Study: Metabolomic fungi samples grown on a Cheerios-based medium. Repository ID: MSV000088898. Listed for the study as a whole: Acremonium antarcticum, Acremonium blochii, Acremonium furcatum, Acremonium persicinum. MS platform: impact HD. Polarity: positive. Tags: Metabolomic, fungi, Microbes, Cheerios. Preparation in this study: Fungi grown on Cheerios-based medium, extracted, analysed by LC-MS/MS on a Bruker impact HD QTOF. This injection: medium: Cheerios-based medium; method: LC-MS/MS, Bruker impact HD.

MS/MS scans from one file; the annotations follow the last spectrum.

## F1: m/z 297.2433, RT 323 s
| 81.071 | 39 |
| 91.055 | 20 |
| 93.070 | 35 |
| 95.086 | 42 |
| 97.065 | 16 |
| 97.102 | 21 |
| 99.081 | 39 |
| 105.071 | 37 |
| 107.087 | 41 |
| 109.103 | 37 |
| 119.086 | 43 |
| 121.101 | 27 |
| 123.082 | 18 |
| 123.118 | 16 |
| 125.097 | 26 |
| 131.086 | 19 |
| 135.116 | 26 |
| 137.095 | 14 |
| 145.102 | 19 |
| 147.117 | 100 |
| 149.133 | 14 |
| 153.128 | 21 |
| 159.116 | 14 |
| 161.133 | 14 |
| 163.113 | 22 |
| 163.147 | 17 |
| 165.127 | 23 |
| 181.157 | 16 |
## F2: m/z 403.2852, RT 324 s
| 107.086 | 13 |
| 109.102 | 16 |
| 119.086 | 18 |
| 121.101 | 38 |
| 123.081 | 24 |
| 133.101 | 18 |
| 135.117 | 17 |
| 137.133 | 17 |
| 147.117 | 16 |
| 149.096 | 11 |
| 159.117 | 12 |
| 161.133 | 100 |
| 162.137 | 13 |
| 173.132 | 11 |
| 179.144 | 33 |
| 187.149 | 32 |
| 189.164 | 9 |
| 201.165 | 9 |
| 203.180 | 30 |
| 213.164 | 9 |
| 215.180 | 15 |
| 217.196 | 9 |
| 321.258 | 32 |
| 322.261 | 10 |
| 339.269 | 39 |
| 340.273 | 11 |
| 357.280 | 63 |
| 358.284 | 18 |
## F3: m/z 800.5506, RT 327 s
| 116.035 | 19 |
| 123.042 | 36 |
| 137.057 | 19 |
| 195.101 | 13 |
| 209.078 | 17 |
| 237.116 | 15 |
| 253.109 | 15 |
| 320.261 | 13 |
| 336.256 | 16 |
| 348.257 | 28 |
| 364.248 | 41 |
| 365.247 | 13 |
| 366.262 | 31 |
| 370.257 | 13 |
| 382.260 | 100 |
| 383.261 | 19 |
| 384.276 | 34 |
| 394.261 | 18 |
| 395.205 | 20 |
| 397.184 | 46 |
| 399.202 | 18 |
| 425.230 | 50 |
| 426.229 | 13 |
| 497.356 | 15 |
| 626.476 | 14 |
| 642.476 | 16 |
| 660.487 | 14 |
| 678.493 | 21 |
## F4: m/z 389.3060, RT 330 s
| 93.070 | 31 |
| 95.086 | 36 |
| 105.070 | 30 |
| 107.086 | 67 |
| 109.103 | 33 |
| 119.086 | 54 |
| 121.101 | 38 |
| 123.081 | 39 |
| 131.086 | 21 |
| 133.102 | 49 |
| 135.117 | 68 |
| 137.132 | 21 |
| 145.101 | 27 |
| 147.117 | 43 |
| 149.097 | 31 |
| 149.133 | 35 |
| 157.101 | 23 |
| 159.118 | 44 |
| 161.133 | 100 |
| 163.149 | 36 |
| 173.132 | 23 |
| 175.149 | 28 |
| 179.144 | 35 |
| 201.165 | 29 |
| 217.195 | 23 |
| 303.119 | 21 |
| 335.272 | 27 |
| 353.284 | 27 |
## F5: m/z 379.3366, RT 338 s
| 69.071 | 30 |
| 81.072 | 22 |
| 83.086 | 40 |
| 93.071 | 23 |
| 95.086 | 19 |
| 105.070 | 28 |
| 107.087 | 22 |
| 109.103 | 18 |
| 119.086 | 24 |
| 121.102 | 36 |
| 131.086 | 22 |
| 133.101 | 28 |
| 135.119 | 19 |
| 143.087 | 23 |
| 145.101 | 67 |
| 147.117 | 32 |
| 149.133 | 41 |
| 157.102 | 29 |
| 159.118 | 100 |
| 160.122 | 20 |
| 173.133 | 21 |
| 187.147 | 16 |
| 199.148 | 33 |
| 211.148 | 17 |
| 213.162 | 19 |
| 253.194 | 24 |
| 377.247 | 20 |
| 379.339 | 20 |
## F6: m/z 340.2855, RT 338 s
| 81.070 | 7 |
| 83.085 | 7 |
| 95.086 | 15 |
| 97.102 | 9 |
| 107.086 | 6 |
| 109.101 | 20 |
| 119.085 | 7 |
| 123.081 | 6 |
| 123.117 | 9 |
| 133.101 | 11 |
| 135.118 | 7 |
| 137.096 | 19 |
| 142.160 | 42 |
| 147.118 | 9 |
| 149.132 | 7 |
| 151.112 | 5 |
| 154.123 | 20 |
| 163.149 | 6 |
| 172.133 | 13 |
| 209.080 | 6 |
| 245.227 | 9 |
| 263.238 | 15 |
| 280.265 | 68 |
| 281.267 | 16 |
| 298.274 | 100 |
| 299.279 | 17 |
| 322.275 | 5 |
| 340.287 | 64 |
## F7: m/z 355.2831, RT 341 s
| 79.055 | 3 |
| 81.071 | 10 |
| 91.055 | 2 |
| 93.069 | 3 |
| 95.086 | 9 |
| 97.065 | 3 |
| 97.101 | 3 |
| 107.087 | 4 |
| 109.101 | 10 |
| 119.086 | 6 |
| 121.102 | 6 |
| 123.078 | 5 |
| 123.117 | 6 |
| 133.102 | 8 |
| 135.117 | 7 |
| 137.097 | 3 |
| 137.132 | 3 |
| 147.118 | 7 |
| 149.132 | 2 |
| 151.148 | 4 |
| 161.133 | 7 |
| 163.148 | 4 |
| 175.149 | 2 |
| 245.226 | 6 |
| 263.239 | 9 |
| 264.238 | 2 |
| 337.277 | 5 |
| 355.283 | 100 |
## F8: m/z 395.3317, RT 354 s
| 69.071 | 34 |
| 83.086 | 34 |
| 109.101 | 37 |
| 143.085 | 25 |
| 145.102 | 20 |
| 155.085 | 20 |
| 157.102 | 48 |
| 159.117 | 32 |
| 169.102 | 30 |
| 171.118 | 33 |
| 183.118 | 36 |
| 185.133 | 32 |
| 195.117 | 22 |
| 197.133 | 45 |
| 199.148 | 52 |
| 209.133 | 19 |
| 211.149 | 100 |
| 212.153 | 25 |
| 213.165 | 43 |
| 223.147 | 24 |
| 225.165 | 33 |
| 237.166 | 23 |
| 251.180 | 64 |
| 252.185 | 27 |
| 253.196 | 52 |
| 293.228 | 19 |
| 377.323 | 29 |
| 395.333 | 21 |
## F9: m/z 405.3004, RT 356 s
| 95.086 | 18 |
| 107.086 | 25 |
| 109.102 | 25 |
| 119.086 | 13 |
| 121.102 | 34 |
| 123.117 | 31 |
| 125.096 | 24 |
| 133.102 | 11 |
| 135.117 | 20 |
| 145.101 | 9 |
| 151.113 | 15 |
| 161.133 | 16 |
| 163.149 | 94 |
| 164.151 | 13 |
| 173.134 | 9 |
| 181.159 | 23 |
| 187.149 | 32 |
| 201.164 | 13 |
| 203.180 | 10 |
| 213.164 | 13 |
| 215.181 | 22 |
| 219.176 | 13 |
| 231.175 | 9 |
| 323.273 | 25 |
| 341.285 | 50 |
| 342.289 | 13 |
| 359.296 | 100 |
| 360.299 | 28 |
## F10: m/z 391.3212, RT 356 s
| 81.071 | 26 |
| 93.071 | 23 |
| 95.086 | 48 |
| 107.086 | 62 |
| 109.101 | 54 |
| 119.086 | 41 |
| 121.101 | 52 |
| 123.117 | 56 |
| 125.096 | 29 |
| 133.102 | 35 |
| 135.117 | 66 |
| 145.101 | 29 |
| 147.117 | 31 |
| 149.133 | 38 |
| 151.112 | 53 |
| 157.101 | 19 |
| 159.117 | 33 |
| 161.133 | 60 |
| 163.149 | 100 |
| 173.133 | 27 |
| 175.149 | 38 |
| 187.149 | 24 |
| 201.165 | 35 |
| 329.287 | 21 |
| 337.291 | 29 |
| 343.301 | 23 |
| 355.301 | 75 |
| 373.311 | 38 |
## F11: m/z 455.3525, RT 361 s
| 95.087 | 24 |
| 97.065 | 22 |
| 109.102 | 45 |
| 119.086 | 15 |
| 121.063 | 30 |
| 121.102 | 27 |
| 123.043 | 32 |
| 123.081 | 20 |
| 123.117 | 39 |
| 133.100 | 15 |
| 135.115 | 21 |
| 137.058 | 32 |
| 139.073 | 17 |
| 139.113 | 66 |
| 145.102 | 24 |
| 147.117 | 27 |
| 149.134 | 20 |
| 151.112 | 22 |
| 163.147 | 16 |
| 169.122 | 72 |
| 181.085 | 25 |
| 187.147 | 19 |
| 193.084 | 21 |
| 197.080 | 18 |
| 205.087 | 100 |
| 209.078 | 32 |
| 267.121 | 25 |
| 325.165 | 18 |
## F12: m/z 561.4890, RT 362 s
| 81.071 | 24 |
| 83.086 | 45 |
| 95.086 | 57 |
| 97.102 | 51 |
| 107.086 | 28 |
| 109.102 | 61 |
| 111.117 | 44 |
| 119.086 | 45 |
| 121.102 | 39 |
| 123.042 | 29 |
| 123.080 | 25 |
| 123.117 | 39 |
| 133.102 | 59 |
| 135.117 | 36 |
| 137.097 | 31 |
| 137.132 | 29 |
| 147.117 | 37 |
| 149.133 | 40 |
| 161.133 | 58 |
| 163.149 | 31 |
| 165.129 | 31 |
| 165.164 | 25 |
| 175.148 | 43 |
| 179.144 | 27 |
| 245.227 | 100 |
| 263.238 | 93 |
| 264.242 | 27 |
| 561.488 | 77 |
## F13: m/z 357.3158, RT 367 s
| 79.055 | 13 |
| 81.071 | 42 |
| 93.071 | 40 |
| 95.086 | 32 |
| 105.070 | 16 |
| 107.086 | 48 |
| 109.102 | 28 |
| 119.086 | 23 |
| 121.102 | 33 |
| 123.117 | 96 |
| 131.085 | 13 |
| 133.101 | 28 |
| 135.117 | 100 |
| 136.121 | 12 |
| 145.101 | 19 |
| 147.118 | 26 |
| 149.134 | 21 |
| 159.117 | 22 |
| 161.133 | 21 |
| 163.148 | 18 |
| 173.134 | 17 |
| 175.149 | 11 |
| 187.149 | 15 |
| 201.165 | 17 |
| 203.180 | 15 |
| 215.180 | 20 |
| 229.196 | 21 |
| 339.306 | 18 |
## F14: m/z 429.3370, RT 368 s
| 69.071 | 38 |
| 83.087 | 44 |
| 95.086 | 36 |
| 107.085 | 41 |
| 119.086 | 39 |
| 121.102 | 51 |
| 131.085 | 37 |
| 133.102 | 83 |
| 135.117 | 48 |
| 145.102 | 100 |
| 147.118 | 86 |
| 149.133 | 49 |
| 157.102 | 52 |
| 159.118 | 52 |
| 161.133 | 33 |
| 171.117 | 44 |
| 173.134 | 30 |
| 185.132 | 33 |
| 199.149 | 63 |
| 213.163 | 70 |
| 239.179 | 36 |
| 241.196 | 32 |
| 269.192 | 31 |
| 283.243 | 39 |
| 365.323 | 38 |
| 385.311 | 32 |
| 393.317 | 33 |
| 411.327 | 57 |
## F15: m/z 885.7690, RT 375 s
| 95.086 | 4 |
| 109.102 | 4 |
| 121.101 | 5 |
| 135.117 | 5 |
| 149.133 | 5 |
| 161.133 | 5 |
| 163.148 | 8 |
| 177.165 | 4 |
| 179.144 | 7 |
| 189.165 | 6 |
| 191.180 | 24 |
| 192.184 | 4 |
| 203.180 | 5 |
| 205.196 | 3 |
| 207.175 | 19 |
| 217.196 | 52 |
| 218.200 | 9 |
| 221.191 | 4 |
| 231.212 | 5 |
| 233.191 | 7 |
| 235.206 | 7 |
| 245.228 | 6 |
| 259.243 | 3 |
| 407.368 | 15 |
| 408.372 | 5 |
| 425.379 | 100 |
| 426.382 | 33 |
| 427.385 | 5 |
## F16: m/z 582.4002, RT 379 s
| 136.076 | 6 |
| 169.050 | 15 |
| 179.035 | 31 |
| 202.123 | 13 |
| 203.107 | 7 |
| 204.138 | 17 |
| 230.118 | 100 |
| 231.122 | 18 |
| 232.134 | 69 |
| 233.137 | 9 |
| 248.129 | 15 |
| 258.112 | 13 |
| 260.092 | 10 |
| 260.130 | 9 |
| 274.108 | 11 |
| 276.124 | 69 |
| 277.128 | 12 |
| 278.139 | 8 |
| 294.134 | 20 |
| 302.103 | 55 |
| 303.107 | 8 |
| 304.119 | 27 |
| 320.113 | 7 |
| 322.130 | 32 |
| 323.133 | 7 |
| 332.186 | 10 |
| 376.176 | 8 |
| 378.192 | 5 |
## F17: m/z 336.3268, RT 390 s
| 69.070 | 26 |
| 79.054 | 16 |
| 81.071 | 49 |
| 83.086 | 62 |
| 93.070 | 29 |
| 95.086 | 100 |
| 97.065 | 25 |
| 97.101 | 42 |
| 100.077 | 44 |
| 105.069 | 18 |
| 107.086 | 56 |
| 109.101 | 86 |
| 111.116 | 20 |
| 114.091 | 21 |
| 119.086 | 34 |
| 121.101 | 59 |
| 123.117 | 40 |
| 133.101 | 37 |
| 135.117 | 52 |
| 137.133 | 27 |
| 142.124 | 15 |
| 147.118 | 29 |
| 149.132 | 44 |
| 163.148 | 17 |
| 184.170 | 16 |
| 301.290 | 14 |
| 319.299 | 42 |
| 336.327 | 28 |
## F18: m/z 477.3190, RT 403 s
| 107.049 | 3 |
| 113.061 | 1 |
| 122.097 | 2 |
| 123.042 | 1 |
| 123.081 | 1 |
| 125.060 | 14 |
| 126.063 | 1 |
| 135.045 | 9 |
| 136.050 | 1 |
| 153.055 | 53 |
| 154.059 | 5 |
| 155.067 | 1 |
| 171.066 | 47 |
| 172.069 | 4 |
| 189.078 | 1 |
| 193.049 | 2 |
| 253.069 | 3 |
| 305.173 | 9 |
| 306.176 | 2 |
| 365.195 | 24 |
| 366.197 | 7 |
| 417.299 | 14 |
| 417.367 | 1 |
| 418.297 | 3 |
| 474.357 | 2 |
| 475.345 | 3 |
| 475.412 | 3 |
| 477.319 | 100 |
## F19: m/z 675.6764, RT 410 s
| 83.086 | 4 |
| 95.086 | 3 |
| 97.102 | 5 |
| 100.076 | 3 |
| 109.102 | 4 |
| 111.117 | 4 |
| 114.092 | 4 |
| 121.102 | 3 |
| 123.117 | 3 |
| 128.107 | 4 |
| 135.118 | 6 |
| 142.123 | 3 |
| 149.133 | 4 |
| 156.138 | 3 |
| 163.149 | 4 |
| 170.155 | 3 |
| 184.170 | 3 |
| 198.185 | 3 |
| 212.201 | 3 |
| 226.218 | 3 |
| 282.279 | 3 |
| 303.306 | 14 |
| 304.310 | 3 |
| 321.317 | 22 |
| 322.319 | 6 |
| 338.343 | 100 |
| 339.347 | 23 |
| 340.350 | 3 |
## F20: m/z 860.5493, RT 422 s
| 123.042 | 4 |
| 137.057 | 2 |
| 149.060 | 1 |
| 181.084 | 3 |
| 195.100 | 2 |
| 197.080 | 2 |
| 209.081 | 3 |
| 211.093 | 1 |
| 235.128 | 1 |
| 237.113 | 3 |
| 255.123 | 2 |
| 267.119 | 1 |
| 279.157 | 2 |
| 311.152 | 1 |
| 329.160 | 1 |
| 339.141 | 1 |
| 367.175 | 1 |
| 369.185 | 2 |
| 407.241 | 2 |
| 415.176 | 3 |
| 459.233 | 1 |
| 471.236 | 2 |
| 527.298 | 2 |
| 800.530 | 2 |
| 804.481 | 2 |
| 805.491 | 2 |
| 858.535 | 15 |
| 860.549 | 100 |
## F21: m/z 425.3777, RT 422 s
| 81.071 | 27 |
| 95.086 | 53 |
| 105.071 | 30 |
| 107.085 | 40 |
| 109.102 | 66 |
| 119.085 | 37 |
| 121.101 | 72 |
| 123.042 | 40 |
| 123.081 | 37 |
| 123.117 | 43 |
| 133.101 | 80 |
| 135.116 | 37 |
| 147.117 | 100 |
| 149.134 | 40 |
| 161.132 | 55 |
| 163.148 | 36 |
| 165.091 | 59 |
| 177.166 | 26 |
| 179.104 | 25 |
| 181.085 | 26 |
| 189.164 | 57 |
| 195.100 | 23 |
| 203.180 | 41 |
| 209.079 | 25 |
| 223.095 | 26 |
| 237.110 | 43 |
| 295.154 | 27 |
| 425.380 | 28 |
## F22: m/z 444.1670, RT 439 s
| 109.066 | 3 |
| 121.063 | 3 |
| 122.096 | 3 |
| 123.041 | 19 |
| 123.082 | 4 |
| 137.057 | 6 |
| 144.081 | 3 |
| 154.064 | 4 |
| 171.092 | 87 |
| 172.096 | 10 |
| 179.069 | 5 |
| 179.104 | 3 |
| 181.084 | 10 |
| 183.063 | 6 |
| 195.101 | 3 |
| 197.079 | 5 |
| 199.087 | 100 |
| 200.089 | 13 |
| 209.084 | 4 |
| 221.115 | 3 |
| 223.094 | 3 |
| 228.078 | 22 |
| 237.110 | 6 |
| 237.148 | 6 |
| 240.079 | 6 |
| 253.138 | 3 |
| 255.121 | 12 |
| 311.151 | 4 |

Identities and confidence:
F1 (297.2433): Ion C18H33O3+, likely [M+H]+ of C18H32O3; structure open.
Peak formulas, by exact mass: 163.113 C11H15O+; 161.133 C12H17+; 153.128 C10H17O+; 149.133 C11H17+; 147.117 C11H15+; 145.102 C11H13+; 131.086 C10H11+; 125.097 C8H13O+; 123.118 C9H15+; 121.101 C9H13+; 119.086 C9H11+; 107.087 C8H11+; 105.071 C8H9+; 99.081 C6H11O+; 97.102 C7H13+; 97.065 C6H9O+; 95.086 C7H11+; 93.070 C7H9+; 91.055 C7H7+
F2 (403.2852): Ion C25H39O4+, likely [M+H]+ of C25H38O4; structure open.
Peak formulas, by exact mass: 357.280 C24H37O2+ (CH2O2 lost); 339.269 C24H35O+ (CH2O2 + H2O lost); 321.258 C24H33+ (CH6O4 lost); 217.196 C16H25+; 215.180 C16H23+; 213.164 C16H21+; 203.180 C15H23+; 201.165 C15H21+; 189.164 C14H21+; 187.149 C14H19+; 179.144 C12H19O+; 161.133 C12H17+; 159.117 C12H15+; 149.096 C10H13O+; 147.117 C11H15+; 137.133 C10H17+; 135.117 C10H15+; 133.101 C10H13+; 121.101 C9H13+; 119.086 C9H11+; 109.102 C8H13+; 107.086 C8H11+
F3 (800.5506): No confident match or formula.
F4 (389.3060): Ion C25H41O3+, likely [M+H]+ of C25H40O3; structure open.
Peak formulas, by exact mass: 353.284 C25H37O+ (2 H2O lost); 217.195 C16H25+; 201.165 C15H21+; 179.144 C12H19O+; 175.149 C13H19+; 163.149 C12H19+; 161.133 C12H17+; 159.118 C12H15+; 157.101 C12H13+; 149.133 C11H17+; 149.097 C10H13O+; 147.117 C11H15+; 145.101 C11H13+; 137.132 C10H17+; 135.117 C10H15+; 133.102 C10H13+; 131.086 C10H11+; 121.101 C9H13+; 119.086 C9H11+; 107.086 C8H11+; 105.070 C8H9+; 95.086 C7H11+; 93.070 C7H9+
F5 (379.3366): Ion formula C28H43+; adduct and structure open. Class: Steroids and steroid derivatives.
Peak formulas, by exact mass: 379.339 precursor; 211.148 C16H19+; 199.148 C15H19+; 173.133 C13H17+; 159.118 C12H15+; 157.102 C12H13+; 149.133 C11H17+; 147.117 C11H15+; 145.101 C11H13+; 143.087 C11H11+; 133.101 C10H13+; 131.086 C10H11+; 121.102 C9H13+; 119.086 C9H11+; 107.087 C8H11+; 105.070 C8H9+; 95.086 C7H11+; 93.071 C7H9+; 83.086 C6H11+; 69.071 C5H9+
F6 (340.2855): Ion C20H38NO3+, likely [M+H]+ of C20H37NO3; structure open. Class: Fatty Acyls.
Peak formulas, by exact mass: 340.287 precursor; 322.275 C20H36NO2+ (H2O lost); 298.274 C18H36NO2+ (C2H2O lost); 280.265 C18H34NO+ (C2H4O2 lost); 263.238 C18H31O+ (C2H7NO2 lost); 245.227 C18H29+ (C2H9NO3 lost); 172.133 C9H18NO2+; 163.149 C12H19+; 154.123 C9H16NO+; 151.112 C10H15O+; 149.132 C11H17+; 147.118 C11H15+; 142.160 C9H20N+; 137.096 C9H13O+; 135.118 C10H15+; 133.101 C10H13+; 123.117 C9H15+; 119.085 C9H11+; 109.101 C8H13+; 107.086 C8H11+; 97.102 C7H13+; 95.086 C7H11+; 83.085 C6H11+; 81.070 C6H9+
F7 (355.2831): Tentative: MG 18:2 (C21H38O4, [M+H]+). Compound class: monoacylglycerol.
Peak formulas, by exact mass: 355.283 precursor; 263.239 C18H31O+ (C3H8O3 lost); 175.149 C13H19+; 163.148 C12H19+; 161.133 C12H17+; 151.148 C11H19+; 149.132 C11H17+; 135.117 C10H15+; 133.102 C10H13+; 123.117 C9H15+; 121.102 C9H13+; 119.086 C9H11+; 109.101 C8H13+; 107.087 C8H11+; 97.065 C6H9O+; 95.086 C7H11+; 93.069 C7H9+; 91.055 C7H7+; 81.071 C6H9+; 79.055 C6H7+
F8 (395.3317): Ion formula C28H43O+; adduct and structure open. Class: Steroids and steroid derivatives.
Structure candidates, most likely first: Cerevisterol, CC(C)C(C)C=CC(C)C1CCC2C3=CC(O)C4(O)CC(O)CCC4(C)C3CCC21C as [M+H-2H2O]+ 0.17; ergosta-5,7,22,24(28)-tetraen-3beta-ol, C=C(C=CC(C)C1CCC2C3=CC=C4CC(O)CCC4(C)C3CCC21C)C(C)C as [M+H]+ 0.14; 2beta,3beta,12alpha-trihydroxyergosta-7,22-diene, CC(C)C(C)C=CC(C)C1CCC2C3=CCC4CC(O)C(O)CC4(C)C3CC(O)C21C as [M+H-2H2O]+ 0.06; not listed 0.63
Peak formulas, by exact mass: 395.333 precursor; 377.323 C28H41+ (H2O lost); 293.228 C22H29+; 253.196 C19H25+; 251.180 C19H23+; 237.166 C18H21+; 225.165 C17H21+; 213.165 C16H21+; 211.149 C16H19+; 209.133 C16H17+; 199.148 C15H19+; 197.133 C15H17+; 195.117 C15H15+; 185.133 C14H17+; 183.118 C14H15+; 171.118 C13H15+; 169.102 C13H13+; 159.117 C12H15+; 157.102 C12H13+; 155.085 C12H11+; 145.102 C11H13+; 143.085 C11H11+; 109.101 C8H13+; 83.086 C6H11+; 69.071 C5H9+
F9 (405.3004): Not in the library, but it fragments like Lithocholic acid (CC(CCC(=O)O)C1CCC2C3CCC4CC(O)CCC4(C)C3CCC12C) offset by +27.9949 = +CO. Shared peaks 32, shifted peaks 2. Likely C25H40O4, observed as [M+H]+. The formula is firmer than the structure.
Peak formulas, by exact mass: 359.296 C24H39O2+ (CH2O2 lost); 341.285 C24H37O+ (CH2O2 + H2O lost); 323.273 C24H35+ (CH6O4 lost); 231.175 C16H23O+; 215.181 C16H23+; 213.164 C16H21+; 203.180 C15H23+; 201.164 C15H21+; 187.149 C14H19+; 173.134 C13H17+; 163.149 C12H19+; 161.133 C12H17+; 151.113 C10H15O+; 145.101 C11H13+; 135.117 C10H15+; 133.102 C10H13+; 123.117 C9H15+; 121.102 C9H13+; 119.086 C9H11+; 109.102 C8H13+; 107.086 C8H11+; 95.086 C7H11+
F10 (391.3212): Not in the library, but it fragments like 9-acetyl-17-hydroxy-10,14-dimethyl-20-oxahexacyclo[11.9.0.0<2,10>.0<4,9>.0<14, 19>.0<19,21>]docosane (CC(=O)C12CCCCC1CC1C3CC4OC45CC(O)CCC5(C)C3CCC12C) offset by +4.0313 = +H4. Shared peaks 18, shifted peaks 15. So [M+H]+ of C25H42O3. Treat the relationship as a lead only.
Peak formulas, by exact mass: 373.311 C25H41O2+ (H2O lost); 355.301 C25H39O+ (2 H2O lost); 337.291 C25H37+ (3 H2O lost); 201.165 C15H21+; 187.149 C14H19+; 175.149 C13H19+; 173.133 C13H17+; 163.149 C12H19+; 161.133 C12H17+; 159.117 C12H15+; 157.101 C12H13+; 151.112 C10H15O+; 149.133 C11H17+; 147.117 C11H15+; 145.101 C11H13+; 135.117 C10H15+; 133.102 C10H13+; 123.117 C9H15+; 121.101 C9H13+; 119.086 C9H11+; 109.101 C8H13+; 107.086 C8H11+; 95.086 C7H11+; 93.071 C7H9+; 81.071 C6H9+
F11 (455.3525): Ion formula C30H47O3+; adduct and structure open.
Peak formulas, by exact mass: 205.087 C12H13O3+; 169.122 C10H17O2+; 151.112 C10H15O+; 149.134 C11H17+; 147.117 C11H15+; 145.102 C11H13+; 139.113 C9H15O+; 123.117 C9H15+; 121.102 C9H13+; 119.086 C9H11+; 109.102 C8H13+; 97.065 C6H9O+
F12 (561.4890): Ion formula C36H65O4+; adduct and structure open. Class: Fatty Acyls.
Peak formulas, by exact mass: 561.488 precursor; 263.238 C18H31O+; 245.227 C18H29+; 179.144 C12H19O+; 175.148 C13H19+; 165.164 C12H21+; 165.129 C11H17O+; 163.149 C12H19+; 161.133 C12H17+; 149.133 C11H17+; 147.117 C11H15+; 137.132 C10H17+; 137.097 C9H13O+; 135.117 C10H15+; 133.102 C10H13+; 123.117 C9H15+; 121.102 C9H13+; 119.086 C9H11+; 111.117 C8H15+; 109.102 C8H13+; 107.086 C8H11+; 97.102 C7H13+; 95.086 C7H11+; 83.086 C6H11+
F13 (357.3158): Ion C25H41O+, likely [M+H]+ of C25H40O; structure open.
Peak formulas, by exact mass: 339.306 C25H39+ (H2O lost); 229.196 C17H25+; 215.180 C16H23+; 203.180 C15H23+; 201.165 C15H21+; 187.149 C14H19+; 175.149 C13H19+; 173.134 C13H17+; 163.148 C12H19+; 161.133 C12H17+; 159.117 C12H15+; 149.134 C11H17+; 147.118 C11H15+; 145.101 C11H13+; 135.117 C10H15+; 133.101 C10H13+; 131.085 C10H11+; 123.117 C9H15+; 121.102 C9H13+; 119.086 C9H11+; 109.102 C8H13+; 107.086 C8H11+; 105.070 C8H9+; 95.086 C7H11+; 93.071 C7H9+; 81.071 C6H9+; 79.055 C6H7+
F14 (429.3370): Ion formula C28H45O3+; adduct and structure open. Class: Steroids and steroid derivatives.
Peak formulas, by exact mass: 411.327 C28H43O2+ (H2O lost); 393.317 C28H41O+ (2 H2O lost); 385.311 C26H41O2+ (C2H4O lost); 365.323 C27H41+ (CH2O2 + H2O lost); 283.243 C21H31+; 269.192 C19H25O+; 241.196 C18H25+; 239.179 C18H23+; 199.149 C15H19+; 185.132 C14H17+; 171.117 C13H15+; 161.133 C12H17+; 159.118 C12H15+; 157.102 C12H13+; 149.133 C11H17+; 147.118 C11H15+; 145.102 C11H13+; 135.117 C10H15+; 133.102 C10H13+; 131.085 C10H11+; 121.102 C9H13+; 119.086 C9H11+; 107.085 C8H11+; 95.086 C7H11+; 83.087 C6H11+; 69.071 C5H9+
F15 (885.7690): Ion formula C60H101O4+; adduct and structure open. Class: Prenol lipids.
Peak formulas, by exact mass: 425.379 C30H49O+; 407.368 C30H47+; 245.228 C18H29+; 235.206 C16H27O+; 233.191 C16H25O+; 231.212 C17H27+; 221.191 C15H25O+; 217.196 C16H25+; 207.175 C14H23O+; 203.180 C15H23+; 191.180 C14H23+; 189.165 C14H21+; 179.144 C12H19O+; 163.148 C12H19+; 161.133 C12H17+; 149.133 C11H17+; 135.117 C10H15+; 121.101 C9H13+; 109.102 C8H13+
F16 (582.4002): No confident match or formula.
F17 (336.3268): Ion C22H42NO+, likely [M+H]+ of C22H41NO; structure open.
Peak formulas, by exact mass: 336.327 precursor; 301.290 C22H37+ (H2O + NH3 lost); 184.170 C11H22NO+; 149.132 C11H17+; 147.118 C11H15+; 137.133 C10H17+; 135.117 C10H15+; 133.101 C10H13+; 123.117 C9H15+; 121.101 C9H13+; 119.086 C9H11+; 114.091 C6H12NO+; 109.101 C8H13+; 107.086 C8H11+; 100.077 C5H10NO+; 97.101 C7H13+; 97.065 C6H9O+; 95.086 C7H11+; 93.070 C7H9+; 83.086 C6H11+; 81.071 C6H9+; 79.054 C6H7+; 69.070 C5H9+
F18 (477.3190): Ion C26H46NaO6+, likely [M+Na]+ of C26H46O6; structure open.
Structure candidates for C26H46O6 [M+Na]+, most likely first: CCCCC(CC)COC(=O)C1CCC(OC(C)=O)CC1C(=O)OCC(CC)CCCC (in silico) 0.06; CCCCC(CC)COC(=O)C1CC(OC(C)=O)CC(C(=O)OCC(CC)CCCC)C1 (in silico) 0.04; not listed 0.90
Peak formulas, by exact mass: 477.319 precursor; 417.299 C24H42NaO4+ (C2H4O2 lost); 365.195 C18H30NaO6+; 305.173 C16H26NaO4+; 253.069 C10H14NaO6+; 171.066 C8H11O4+; 153.055 C8H9O3+; 135.045 C8H7O2+; 125.060 C7H9O2+; 107.049 C7H7O+
F19 (675.6764): Ion formula C44H87N2O2+; adduct and structure open. Class: Fatty Acyls.
Peak formulas, by exact mass: 338.343 C22H44NO+; 321.317 C22H41O+; 303.306 C22H39+; 149.133 C11H17+; 135.118 C10H15+; 114.092 C6H12NO+; 97.102 C7H13+
F20 (860.5493): Unknown.
F21 (425.3777): Ion formula C30H49O+; adduct and structure open. Class: Prenol lipids.
Structure candidates, most likely first: Lupenone, C=C(C)C1CCC2(C)CCC3(C)C(CCC4C5(C)CCC(=O)C(C)(C)C5CCC43C)C12 as [M+H]+ 0.11; Protopanaxadiol, CC(C)=CCCC(C)(O)C1CCC2(C)C1C(O)CC1C3(C)CCC(O)C(C)(C)C3CCC12C as [M+H-2H2O]+ 0.03; not listed 0.86
Peak formulas, by exact mass: 425.380 precursor; 203.180 C15H23+; 189.164 C14H21+; 163.148 C12H19+; 161.132 C12H17+; 149.134 C11H17+; 147.117 C11H15+; 133.101 C10H13+; 123.117 C9H15+; 121.101 C9H13+; 119.085 C9H11+; 109.102 C8H13+; 107.085 C8H11+; 105.071 C8H9+; 95.086 C7H11+; 81.071 C6H9+
F22 (444.1670): Ion C24H22N5O4+, likely [M+H]+ of C24H21N5O4; structure open. Class: Diazanaphthalenes.
Structure candidates for C24H21N5O4 [M+H]+, most likely first: BRD-K35234321-001-01-9, CC1C(=O)N2c3ccccc3C3(O)CC4C(=O)NC(C)(c5nc6ccccc6c(=O)n54)N1C23 0.30; CC1NC2N(C1=O)c1ccccc1C21CC2c3nc4ccccc4c(=O)n3C(O1)C(=O)N2C 0.04; Fumiquinazoline, CC1NC2N(C1=O)c1ccccc1C21CC2C(=O)NC(C)(O1)c1nc3ccccc3c(=O)n12 0.03; not listed 0.63
Peak formulas, by exact mass: 240.079 C13H10N3O2+; 228.078 C12H10N3O2+; 199.087 C12H11N2O+; 181.084 C8H11N3O2+•; 171.092 C11H11N2+; 123.041 C2H7N2O4+
